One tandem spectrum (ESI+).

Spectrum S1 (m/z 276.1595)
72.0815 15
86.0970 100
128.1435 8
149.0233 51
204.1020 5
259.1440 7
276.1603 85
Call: Tentative composition C16H22NO3+. (p = 0.85). It comes off at 1.9 min. Energy setting: 30.
Annotated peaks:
- 72.0815: C4H10N+
- 86.0970: C5H12N+
- 128.1435: C8H18N+
- 149.0233: C8H5O3+
- 204.1020: C12H14NO2+
- 276.1603: C16H22NO3+ (precursor)

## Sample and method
Organism: Homo sapiens
Instrument: Thermo Q Exactive Orbitrap
Preparation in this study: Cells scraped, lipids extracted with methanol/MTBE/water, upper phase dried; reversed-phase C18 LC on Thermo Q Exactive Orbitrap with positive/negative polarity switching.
Sample metadata: material: pancreatic cancer cells; strain: MiaPaCa-2; extract: methanol/MTBE/water lipid extraction (upper MTBE phase); chromatography: Reversed phase; Cadenza CD-C18 HPLC column (3.0 μm) 2.0 mm i.d. x 150 mm length (Imtakt, CD025)
Title: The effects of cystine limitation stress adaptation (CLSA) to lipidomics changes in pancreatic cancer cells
